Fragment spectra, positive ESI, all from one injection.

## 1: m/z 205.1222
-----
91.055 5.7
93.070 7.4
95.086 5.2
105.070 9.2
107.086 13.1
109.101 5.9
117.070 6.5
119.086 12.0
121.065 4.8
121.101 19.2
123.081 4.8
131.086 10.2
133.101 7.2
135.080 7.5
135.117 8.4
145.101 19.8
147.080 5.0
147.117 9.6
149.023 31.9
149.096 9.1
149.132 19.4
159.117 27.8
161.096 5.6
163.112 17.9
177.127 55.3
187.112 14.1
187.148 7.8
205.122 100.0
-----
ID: Ion formula C13H17O2+; adduct and structure open. (p = 1.00). RT = 9.1 min.
Peak assignments: m/z 91.055 C7H7+; m/z 93.070 C7H9+; m/z 95.086 C7H11+; m/z 105.070 C8H9+; m/z 107.086 C8H11+; m/z 109.101 C8H13+; m/z 117.070 C9H9+; m/z 119.086 C9H11+; m/z 121.065 C8H9O+; m/z 131.086 C10H11+; m/z 147.080 C10H11O+; m/z 147.117 C11H15+; m/z 149.096 C10H13O+; m/z 149.132 C11H17+; m/z 159.117 C12H15+; m/z 161.096 C11H13O+; m/z 163.112 C11H15O+; m/z 177.127 C12H17O+; m/z 187.112 C13H15O+; m/z 205.122 C13H17O2+ precursor

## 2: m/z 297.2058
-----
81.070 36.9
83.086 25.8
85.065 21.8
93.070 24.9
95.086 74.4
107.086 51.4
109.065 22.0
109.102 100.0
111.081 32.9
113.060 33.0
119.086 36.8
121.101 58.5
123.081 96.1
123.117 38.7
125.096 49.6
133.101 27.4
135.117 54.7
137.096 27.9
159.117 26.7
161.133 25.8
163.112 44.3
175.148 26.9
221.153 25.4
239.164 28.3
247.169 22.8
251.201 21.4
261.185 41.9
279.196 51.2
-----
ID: Ion formula C17H29O4+; adduct and structure open. (p = 0.97). RT = 9.0 min.
Peak assignments: m/z 81.070 C6H9+; m/z 83.086 C6H11+; m/z 85.065 C5H9O+; m/z 93.070 C7H9+; m/z 95.086 C7H11+; m/z 107.086 C8H11+; m/z 109.065 C7H9O+; m/z 109.102 C8H13+; m/z 111.081 C7H11O+; m/z 113.060 C6H9O2+; m/z 119.086 C9H11+; m/z 123.117 C9H15+; m/z 125.096 C8H13O+; m/z 159.117 C12H15+; m/z 161.133 C12H17+; m/z 163.112 C11H15O+; m/z 175.148 C13H19+; m/z 221.153 C14H21O2+; m/z 239.164 C14H23O3+; m/z 247.169 C16H23O2+; m/z 251.201 C16H27O2+; m/z 261.185 C17H25O2+; m/z 279.196 C17H27O3+

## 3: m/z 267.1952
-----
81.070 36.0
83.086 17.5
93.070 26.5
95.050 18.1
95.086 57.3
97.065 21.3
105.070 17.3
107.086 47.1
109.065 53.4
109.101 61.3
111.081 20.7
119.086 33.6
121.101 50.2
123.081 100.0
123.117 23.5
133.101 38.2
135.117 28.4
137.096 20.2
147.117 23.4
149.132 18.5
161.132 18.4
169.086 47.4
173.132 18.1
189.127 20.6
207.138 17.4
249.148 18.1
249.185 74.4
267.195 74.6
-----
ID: Level 3: related to the [M+H-H2O]+ ion of 5-hydroxyculmorin, CC1(C)C(O)CCC2(C)C3C(O)CC2(C)C(O)C31, with +CH2O (+30.0106 Da). That gives C16H27O3+. The link is tentative. RT = 9.1 min.
Peak assignments: m/z 81.070 C6H9+; m/z 83.086 C6H11+; m/z 93.070 C7H9+; m/z 95.050 C6H7O+; m/z 95.086 C7H11+; m/z 97.065 C6H9O+; m/z 105.070 C8H9+; m/z 107.086 C8H11+; m/z 109.065 C7H9O+; m/z 109.101 C8H13+; m/z 111.081 C7H11O+; m/z 119.086 C9H11+; m/z 123.117 C9H15+; m/z 147.117 C11H15+; m/z 149.132 C11H17+; m/z 161.132 C12H17+; m/z 173.132 C13H17+; m/z 189.127 C13H17O+; m/z 249.185 C16H25O2+; m/z 267.195 C16H27O3+ precursor

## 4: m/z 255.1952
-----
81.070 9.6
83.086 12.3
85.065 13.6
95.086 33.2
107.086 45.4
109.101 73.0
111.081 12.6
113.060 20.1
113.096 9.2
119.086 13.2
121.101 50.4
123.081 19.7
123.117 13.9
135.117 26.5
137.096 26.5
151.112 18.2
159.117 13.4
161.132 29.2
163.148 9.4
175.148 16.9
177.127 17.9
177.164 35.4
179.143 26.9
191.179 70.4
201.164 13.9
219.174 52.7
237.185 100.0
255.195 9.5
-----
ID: Ion formula C15H27O3+; adduct and structure open. (p = 1.00). RT = 9.1 min.
Peak assignments: m/z 81.070 C6H9+; m/z 83.086 C6H11+; m/z 85.065 C5H9O+; m/z 95.086 C7H11+; m/z 107.086 C8H11+; m/z 109.101 C8H13+; m/z 111.081 C7H11O+; m/z 113.060 C6H9O2+; m/z 113.096 C7H13O+; m/z 119.086 C9H11+; m/z 123.117 C9H15+; m/z 151.112 C10H15O+; m/z 159.117 C12H15+; m/z 161.132 C12H17+; m/z 163.148 C12H19+; m/z 175.148 C13H19+; m/z 177.127 C12H17O+; m/z 177.164 C13H21+; m/z 179.143 C12H19O+; m/z 191.179 C14H23+; m/z 201.164 C15H21+; m/z 219.174 C15H23O+; m/z 237.185 C15H25O2+; m/z 255.195 C15H27O3+ precursor

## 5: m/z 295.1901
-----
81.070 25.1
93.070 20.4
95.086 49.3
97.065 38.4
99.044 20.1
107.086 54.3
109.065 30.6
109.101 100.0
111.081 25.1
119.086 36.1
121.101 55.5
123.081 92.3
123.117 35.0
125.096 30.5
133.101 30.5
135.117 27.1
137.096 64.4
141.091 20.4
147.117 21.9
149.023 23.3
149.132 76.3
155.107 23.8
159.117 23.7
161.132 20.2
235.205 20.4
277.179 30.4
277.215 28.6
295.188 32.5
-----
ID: Ion formula C17H27O4+; adduct and structure open. (p = 0.99). RT = 9.0 min.
Peak assignments: m/z 81.070 C6H9+; m/z 93.070 C7H9+; m/z 95.086 C7H11+; m/z 97.065 C6H9O+; m/z 99.044 C5H7O2+; m/z 107.086 C8H11+; m/z 109.065 C7H9O+; m/z 109.101 C8H13+; m/z 111.081 C7H11O+; m/z 119.086 C9H11+; m/z 123.117 C9H15+; m/z 125.096 C8H13O+; m/z 141.091 C8H13O2+; m/z 147.117 C11H15+; m/z 149.023 C8H5O3+; m/z 149.132 C11H17+; m/z 155.107 C9H15O2+; m/z 159.117 C12H15+; m/z 161.132 C12H17+; m/z 295.188 C17H27O4+ precursor

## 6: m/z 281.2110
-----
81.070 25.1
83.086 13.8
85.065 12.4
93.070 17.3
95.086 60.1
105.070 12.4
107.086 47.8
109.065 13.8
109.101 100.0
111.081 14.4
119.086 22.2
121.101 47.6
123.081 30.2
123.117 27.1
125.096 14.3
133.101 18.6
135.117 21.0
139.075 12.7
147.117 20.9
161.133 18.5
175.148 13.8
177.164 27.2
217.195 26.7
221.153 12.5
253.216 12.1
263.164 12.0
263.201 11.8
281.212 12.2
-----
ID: Ion formula C17H29O3+; adduct and structure open. (p = 0.99). RT = 9.0 min.
Peak assignments: m/z 81.070 C6H9+; m/z 83.086 C6H11+; m/z 85.065 C5H9O+; m/z 93.070 C7H9+; m/z 95.086 C7H11+; m/z 105.070 C8H9+; m/z 107.086 C8H11+; m/z 109.065 C7H9O+; m/z 109.101 C8H13+; m/z 111.081 C7H11O+; m/z 119.086 C9H11+; m/z 123.117 C9H15+; m/z 125.096 C8H13O+; m/z 139.075 C8H11O2+; m/z 147.117 C11H15+; m/z 161.133 C12H17+; m/z 175.148 C13H19+; m/z 177.164 C13H21+; m/z 217.195 C16H25+; m/z 221.153 C14H21O2+; m/z 253.216 C16H29O2+; m/z 263.201 C17H27O2+; m/z 281.212 C17H29O3+ precursor

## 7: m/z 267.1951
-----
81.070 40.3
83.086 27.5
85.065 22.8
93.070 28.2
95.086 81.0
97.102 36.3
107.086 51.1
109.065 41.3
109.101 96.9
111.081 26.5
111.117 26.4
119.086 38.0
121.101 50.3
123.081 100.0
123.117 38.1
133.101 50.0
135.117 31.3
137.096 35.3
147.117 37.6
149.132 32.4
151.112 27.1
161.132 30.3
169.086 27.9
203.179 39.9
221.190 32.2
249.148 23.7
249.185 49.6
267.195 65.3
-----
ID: Ion formula C16H27O3+; adduct and structure open. (p = 1.00). RT = 9.2 min.
Peak assignments: m/z 81.070 C6H9+; m/z 83.086 C6H11+; m/z 85.065 C5H9O+; m/z 93.070 C7H9+; m/z 95.086 C7H11+; m/z 97.102 C7H13+; m/z 107.086 C8H11+; m/z 109.065 C7H9O+; m/z 109.101 C8H13+; m/z 111.081 C7H11O+; m/z 111.117 C8H15+; m/z 119.086 C9H11+; m/z 123.117 C9H15+; m/z 147.117 C11H15+; m/z 149.132 C11H17+; m/z 151.112 C10H15O+; m/z 161.132 C12H17+; m/z 169.086 C9H13O3+; m/z 203.179 C15H23+; m/z 221.190 C15H25O+; m/z 249.185 C16H25O2+; m/z 267.195 C16H27O3+ precursor

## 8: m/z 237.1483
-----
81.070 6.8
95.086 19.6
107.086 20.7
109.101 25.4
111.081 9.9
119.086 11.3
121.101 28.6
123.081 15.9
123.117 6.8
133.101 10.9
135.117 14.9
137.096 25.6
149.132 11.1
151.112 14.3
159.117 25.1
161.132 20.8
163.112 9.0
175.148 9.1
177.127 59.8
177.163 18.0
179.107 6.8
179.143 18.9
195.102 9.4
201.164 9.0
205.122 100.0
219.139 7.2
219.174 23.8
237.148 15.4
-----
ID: Ion formula C14H21O3+; adduct and structure open. (p = 1.00). RT = 9.2 min.
Peak assignments: m/z 81.070 C6H9+; m/z 95.086 C7H11+; m/z 107.086 C8H11+; m/z 109.101 C8H13+; m/z 111.081 C7H11O+; m/z 119.086 C9H11+; m/z 123.117 C9H15+; m/z 149.132 C11H17+; m/z 151.112 C10H15O+; m/z 159.117 C12H15+; m/z 161.132 C12H17+; m/z 163.112 C11H15O+; m/z 175.148 C13H19+; m/z 177.127 C12H17O+; m/z 179.107 C11H15O2+; m/z 179.143 C12H19O+; m/z 195.102 C11H15O3+; m/z 205.122 C13H17O2+; m/z 219.139 C14H19O2+; m/z 237.148 C14H21O3+ precursor

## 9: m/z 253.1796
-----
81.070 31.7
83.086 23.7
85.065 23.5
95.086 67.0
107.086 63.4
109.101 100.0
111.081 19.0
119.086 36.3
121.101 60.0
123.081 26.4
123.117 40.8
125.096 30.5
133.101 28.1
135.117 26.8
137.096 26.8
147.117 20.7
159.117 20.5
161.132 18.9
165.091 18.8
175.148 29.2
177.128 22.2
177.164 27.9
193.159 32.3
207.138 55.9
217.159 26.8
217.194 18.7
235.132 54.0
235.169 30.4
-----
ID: Ion formula C15H25O3+; adduct and structure open. (p = 1.00). RT = 9.0 min.
Peak assignments: m/z 81.070 C6H9+; m/z 83.086 C6H11+; m/z 85.065 C5H9O+; m/z 95.086 C7H11+; m/z 107.086 C8H11+; m/z 109.101 C8H13+; m/z 111.081 C7H11O+; m/z 119.086 C9H11+; m/z 123.117 C9H15+; m/z 125.096 C8H13O+; m/z 147.117 C11H15+; m/z 159.117 C12H15+; m/z 161.132 C12H17+; m/z 165.091 C10H13O2+; m/z 175.148 C13H19+; m/z 177.128 C12H17O+; m/z 177.164 C13H21+; m/z 193.159 C13H21O+; m/z 207.138 C13H19O2+; m/z 217.159 C15H21O+; m/z 235.169 C15H23O2+

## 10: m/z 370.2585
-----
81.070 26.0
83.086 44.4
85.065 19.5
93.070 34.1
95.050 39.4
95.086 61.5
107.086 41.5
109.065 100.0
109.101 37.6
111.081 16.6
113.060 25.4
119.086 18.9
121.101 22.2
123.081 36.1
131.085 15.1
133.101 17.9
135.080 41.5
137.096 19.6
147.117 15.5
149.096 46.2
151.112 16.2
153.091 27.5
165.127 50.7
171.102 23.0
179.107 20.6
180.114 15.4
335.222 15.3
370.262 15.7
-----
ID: Likely formula C20H32O5 ([M+NH4]+, ion C20H36NO5+). (p = 0.95). RT = 9.0 min.
Peak assignments: m/z 81.070 C6H9+; m/z 83.086 C6H11+; m/z 85.065 C5H9O+; m/z 93.070 C7H9+; m/z 95.050 C6H7O+; m/z 95.086 C7H11+; m/z 107.086 C8H11+; m/z 109.065 C7H9O+; m/z 109.101 C8H13+; m/z 111.081 C7H11O+; m/z 113.060 C6H9O2+; m/z 119.086 C9H11+; m/z 131.085 C10H11+; m/z 147.117 C11H15+; m/z 149.096 C10H13O+; m/z 151.112 C10H15O+; m/z 153.091 C9H13O2+; m/z 165.127 C11H17O+; m/z 171.102 C9H15O3+; m/z 179.107 C11H15O2+; m/z 180.114 C11H16O2+•; m/z 335.222 C20H31O4+; m/z 370.262 C20H36NO5+ precursor

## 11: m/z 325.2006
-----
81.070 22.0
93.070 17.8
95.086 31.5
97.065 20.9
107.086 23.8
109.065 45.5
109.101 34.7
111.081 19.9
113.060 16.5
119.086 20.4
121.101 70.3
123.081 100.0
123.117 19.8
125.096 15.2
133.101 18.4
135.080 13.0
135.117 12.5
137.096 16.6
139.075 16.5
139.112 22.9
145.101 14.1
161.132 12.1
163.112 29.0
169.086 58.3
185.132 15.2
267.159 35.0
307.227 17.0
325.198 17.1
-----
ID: Ion formula C18H29O5+; adduct and structure open. (p = 0.99). RT = 9.1 min.
Peak assignments: m/z 81.070 C6H9+; m/z 93.070 C7H9+; m/z 95.086 C7H11+; m/z 97.065 C6H9O+; m/z 107.086 C8H11+; m/z 109.065 C7H9O+; m/z 109.101 C8H13+; m/z 111.081 C7H11O+; m/z 113.060 C6H9O2+; m/z 119.086 C9H11+; m/z 123.117 C9H15+; m/z 125.096 C8H13O+; m/z 139.075 C8H11O2+; m/z 139.112 C9H15O+; m/z 161.132 C12H17+; m/z 163.112 C11H15O+; m/z 169.086 C9H13O3+; m/z 267.159 C15H23O4+; m/z 325.198 C18H29O5+ precursor

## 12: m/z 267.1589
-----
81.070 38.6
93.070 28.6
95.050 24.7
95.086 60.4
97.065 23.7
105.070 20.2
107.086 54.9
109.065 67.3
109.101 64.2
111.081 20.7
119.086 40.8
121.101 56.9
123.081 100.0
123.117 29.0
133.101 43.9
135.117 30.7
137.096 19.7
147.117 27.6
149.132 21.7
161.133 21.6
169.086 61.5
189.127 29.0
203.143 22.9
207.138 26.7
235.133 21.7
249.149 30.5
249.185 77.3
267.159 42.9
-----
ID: Ion formula C15H23O4+; adduct and structure open. (p = 1.00). RT = 9.0 min.
Peak assignments: m/z 81.070 C6H9+; m/z 93.070 C7H9+; m/z 95.050 C6H7O+; m/z 95.086 C7H11+; m/z 97.065 C6H9O+; m/z 105.070 C8H9+; m/z 107.086 C8H11+; m/z 109.065 C7H9O+; m/z 109.101 C8H13+; m/z 111.081 C7H11O+; m/z 119.086 C9H11+; m/z 123.117 C9H15+; m/z 147.117 C11H15+; m/z 149.132 C11H17+; m/z 161.133 C12H17+; m/z 169.086 C9H13O3+; m/z 189.127 C13H17O+; m/z 203.143 C14H19O+; m/z 207.138 C13H19O2+; m/z 235.133 C14H19O3+; m/z 249.149 C15H21O3+; m/z 267.159 C15H23O4+ precursor

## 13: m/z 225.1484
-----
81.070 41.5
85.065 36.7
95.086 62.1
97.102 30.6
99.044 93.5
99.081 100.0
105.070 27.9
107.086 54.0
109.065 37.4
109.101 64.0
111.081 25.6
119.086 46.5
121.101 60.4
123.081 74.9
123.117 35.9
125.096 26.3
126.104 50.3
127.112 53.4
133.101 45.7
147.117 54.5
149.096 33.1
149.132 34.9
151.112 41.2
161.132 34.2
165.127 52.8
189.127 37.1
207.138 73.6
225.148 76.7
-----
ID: Likely formula C13H20O3 ([M+H]+, ion C13H21O3+). (p = 0.80). RT = 9.0 min.
Peak assignments: m/z 81.070 C6H9+; m/z 85.065 C5H9O+; m/z 95.086 C7H11+; m/z 97.102 C7H13+; m/z 99.044 C5H7O2+; m/z 99.081 C6H11O+; m/z 105.070 C8H9+; m/z 107.086 C8H11+; m/z 109.065 C7H9O+; m/z 109.101 C8H13+; m/z 111.081 C7H11O+; m/z 119.086 C9H11+; m/z 123.117 C9H15+; m/z 125.096 C8H13O+; m/z 127.112 C8H15O+; m/z 147.117 C11H15+; m/z 149.096 C10H13O+; m/z 149.132 C11H17+; m/z 151.112 C10H15O+; m/z 161.132 C12H17+; m/z 165.127 C11H17O+; m/z 189.127 C13H17O+; m/z 207.138 C13H19O2+; m/z 225.148 C13H21O3+ precursor

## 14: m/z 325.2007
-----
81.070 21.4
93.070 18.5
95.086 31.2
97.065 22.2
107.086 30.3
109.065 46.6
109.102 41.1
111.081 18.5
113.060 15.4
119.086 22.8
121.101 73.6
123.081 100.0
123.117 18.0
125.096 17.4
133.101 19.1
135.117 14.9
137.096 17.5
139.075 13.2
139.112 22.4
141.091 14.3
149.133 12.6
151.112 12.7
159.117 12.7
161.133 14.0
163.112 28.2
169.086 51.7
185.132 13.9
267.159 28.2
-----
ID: Ion formula C18H29O5+; adduct and structure open. (p = 0.99). RT = 9.0 min.
Peak assignments: m/z 81.070 C6H9+; m/z 93.070 C7H9+; m/z 95.086 C7H11+; m/z 97.065 C6H9O+; m/z 107.086 C8H11+; m/z 109.065 C7H9O+; m/z 109.102 C8H13+; m/z 111.081 C7H11O+; m/z 113.060 C6H9O2+; m/z 119.086 C9H11+; m/z 123.117 C9H15+; m/z 125.096 C8H13O+; m/z 139.075 C8H11O2+; m/z 139.112 C9H15O+; m/z 141.091 C8H13O2+; m/z 149.133 C11H17+; m/z 151.112 C10H15O+; m/z 159.117 C12H15+; m/z 161.133 C12H17+; m/z 163.112 C11H15O+; m/z 169.086 C9H13O3+; m/z 267.159 C15H23O4+

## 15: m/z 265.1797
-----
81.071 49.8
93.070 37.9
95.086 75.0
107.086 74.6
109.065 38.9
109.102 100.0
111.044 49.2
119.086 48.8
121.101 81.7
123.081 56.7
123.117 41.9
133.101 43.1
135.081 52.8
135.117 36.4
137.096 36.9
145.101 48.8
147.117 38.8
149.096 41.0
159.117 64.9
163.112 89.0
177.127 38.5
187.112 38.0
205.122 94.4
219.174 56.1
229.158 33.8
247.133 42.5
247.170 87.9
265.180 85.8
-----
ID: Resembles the [M+H]+ spectrum of Nootkatone (C=C(C)C1CCC2=CC(=O)CC(C)C2(C)C1, m/z 219.1743); the precursor differs by +CH2O2. That gives C16H24O3 ([M+H]+). The formula is firmer than the structure. RT = 9.0 min.
Peak assignments: m/z 81.071 C6H9+; m/z 93.070 C7H9+; m/z 95.086 C7H11+; m/z 107.086 C8H11+; m/z 109.065 C7H9O+; m/z 109.102 C8H13+; m/z 119.086 C9H11+; m/z 123.117 C9H15+; m/z 147.117 C11H15+; m/z 149.096 C10H13O+; m/z 159.117 C12H15+; m/z 163.112 C11H15O+; m/z 177.127 C12H17O+; m/z 205.122 C13H17O2+; m/z 219.174 C15H23O+; m/z 247.170 C16H23O2+; m/z 265.180 C16H25O3+ precursor

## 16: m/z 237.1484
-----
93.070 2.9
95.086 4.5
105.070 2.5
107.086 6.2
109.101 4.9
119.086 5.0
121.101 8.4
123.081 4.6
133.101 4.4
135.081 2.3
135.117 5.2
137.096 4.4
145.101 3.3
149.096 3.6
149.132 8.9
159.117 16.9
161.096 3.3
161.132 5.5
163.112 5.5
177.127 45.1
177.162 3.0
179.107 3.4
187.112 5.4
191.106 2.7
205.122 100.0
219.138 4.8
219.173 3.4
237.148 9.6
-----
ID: Likely formula C14H20O3 ([M+H]+, ion C14H21O3+). (p = 0.90). RT = 9.1 min.
Peak assignments: m/z 95.086 C7H11+; m/z 107.086 C8H11+; m/z 109.101 C8H13+; m/z 119.086 C9H11+; m/z 149.132 C11H17+; m/z 159.117 C12H15+; m/z 161.132 C12H17+; m/z 163.112 C11H15O+; m/z 177.127 C12H17O+; m/z 187.112 C13H15O+; m/z 205.122 C13H17O2+; m/z 219.138 C14H19O2+; m/z 237.148 C14H21O3+ precursor

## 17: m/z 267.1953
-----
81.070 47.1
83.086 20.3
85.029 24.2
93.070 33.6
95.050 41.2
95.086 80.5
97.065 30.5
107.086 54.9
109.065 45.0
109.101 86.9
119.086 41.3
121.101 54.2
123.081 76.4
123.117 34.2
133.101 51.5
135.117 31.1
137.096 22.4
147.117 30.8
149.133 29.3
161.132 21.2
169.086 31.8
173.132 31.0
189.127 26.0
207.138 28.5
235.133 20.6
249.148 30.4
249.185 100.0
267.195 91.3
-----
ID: Level 3: related to the [M+H-H2O]+ ion of 5-hydroxyculmorin, CC1(C)C(O)CCC2(C)C3C(O)CC2(C)C(O)C31, with +CH2O (+30.0106 Da). That gives C16H27O3+. The formula is firmer than the structure. RT = 9.0 min.
Peak assignments: m/z 81.070 C6H9+; m/z 83.086 C6H11+; m/z 93.070 C7H9+; m/z 95.050 C6H7O+; m/z 95.086 C7H11+; m/z 97.065 C6H9O+; m/z 107.086 C8H11+; m/z 109.065 C7H9O+; m/z 109.101 C8H13+; m/z 119.086 C9H11+; m/z 123.117 C9H15+; m/z 147.117 C11H15+; m/z 149.133 C11H17+; m/z 161.132 C12H17+; m/z 173.132 C13H17+; m/z 189.127 C13H17O+; m/z 249.185 C16H25O2+; m/z 267.195 C16H27O3+ precursor

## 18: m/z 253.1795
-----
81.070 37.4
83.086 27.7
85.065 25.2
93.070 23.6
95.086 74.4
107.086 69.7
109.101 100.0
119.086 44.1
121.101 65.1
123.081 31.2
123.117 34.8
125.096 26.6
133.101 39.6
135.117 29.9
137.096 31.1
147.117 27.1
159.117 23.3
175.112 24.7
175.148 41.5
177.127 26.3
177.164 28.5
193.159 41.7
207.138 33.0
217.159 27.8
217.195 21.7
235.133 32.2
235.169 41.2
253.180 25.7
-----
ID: Ion formula C15H25O3+; adduct and structure open. (p = 1.00). RT = 9.1 min.
Peak assignments: m/z 81.070 C6H9+; m/z 83.086 C6H11+; m/z 85.065 C5H9O+; m/z 93.070 C7H9+; m/z 95.086 C7H11+; m/z 107.086 C8H11+; m/z 109.101 C8H13+; m/z 119.086 C9H11+; m/z 123.117 C9H15+; m/z 125.096 C8H13O+; m/z 147.117 C11H15+; m/z 159.117 C12H15+; m/z 175.112 C12H15O+; m/z 175.148 C13H19+; m/z 177.127 C12H17O+; m/z 177.164 C13H21+; m/z 193.159 C13H21O+; m/z 207.138 C13H19O2+; m/z 217.159 C15H21O+; m/z 235.169 C15H23O2+; m/z 253.180 C15H25O3+ precursor

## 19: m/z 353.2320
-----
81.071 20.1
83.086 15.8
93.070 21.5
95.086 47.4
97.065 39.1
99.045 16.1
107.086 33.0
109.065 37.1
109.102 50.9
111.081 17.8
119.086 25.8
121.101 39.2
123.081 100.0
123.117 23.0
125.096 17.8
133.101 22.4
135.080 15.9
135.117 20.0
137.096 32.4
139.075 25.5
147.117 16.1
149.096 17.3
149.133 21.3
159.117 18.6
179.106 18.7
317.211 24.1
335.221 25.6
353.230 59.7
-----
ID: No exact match. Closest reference: FA 18:2;O3 ([M+H-H2O]+ 311.2217), shifted by +42.0106 (+C2H2O). Ion formula C20H33O5+. The formula is firmer than the structure. RT = 9.0 min.
Peak assignments: m/z 81.071 C6H9+; m/z 83.086 C6H11+; m/z 93.070 C7H9+; m/z 95.086 C7H11+; m/z 97.065 C6H9O+; m/z 107.086 C8H11+; m/z 109.065 C7H9O+; m/z 109.102 C8H13+; m/z 111.081 C7H11O+; m/z 119.086 C9H11+; m/z 123.117 C9H15+; m/z 125.096 C8H13O+; m/z 139.075 C8H11O2+; m/z 147.117 C11H15+; m/z 149.096 C10H13O+; m/z 149.133 C11H17+; m/z 159.117 C12H15+; m/z 179.106 C11H15O2+; m/z 317.211 C20H29O3+; m/z 353.230 C20H33O5+ precursor

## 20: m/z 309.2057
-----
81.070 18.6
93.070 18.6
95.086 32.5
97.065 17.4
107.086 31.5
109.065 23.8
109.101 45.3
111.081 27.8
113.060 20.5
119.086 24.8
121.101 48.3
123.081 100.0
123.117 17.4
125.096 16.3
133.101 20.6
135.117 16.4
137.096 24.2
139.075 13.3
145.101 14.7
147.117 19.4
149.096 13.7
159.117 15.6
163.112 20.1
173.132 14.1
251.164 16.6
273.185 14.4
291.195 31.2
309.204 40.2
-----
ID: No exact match. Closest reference: Walleminone, C=C1CC(O)C(O)C(C)C(=O)CC2C1CC2(C)C ([M+H]+ 253.1798), shifted by +56.0262 (+C3H4O). That gives C18H28O4 ([M+H]+). The link is tentative. RT = 9.0 min.
Peak assignments: m/z 81.070 C6H9+; m/z 93.070 C7H9+; m/z 95.086 C7H11+; m/z 97.065 C6H9O+; m/z 107.086 C8H11+; m/z 109.065 C7H9O+; m/z 109.101 C8H13+; m/z 111.081 C7H11O+; m/z 119.086 C9H11+; m/z 123.117 C9H15+; m/z 125.096 C8H13O+; m/z 139.075 C8H11O2+; m/z 147.117 C11H15+; m/z 149.096 C10H13O+; m/z 163.112 C11H15O+; m/z 273.185 C18H25O2+; m/z 291.195 C18H27O3+; m/z 309.204 C18H29O4+ precursor

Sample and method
Source given for the study: environmental samples
Instrument: Q Exactive
Material: seawater dissolved organic matter
Extract: PPL solid-phase extraction
Project: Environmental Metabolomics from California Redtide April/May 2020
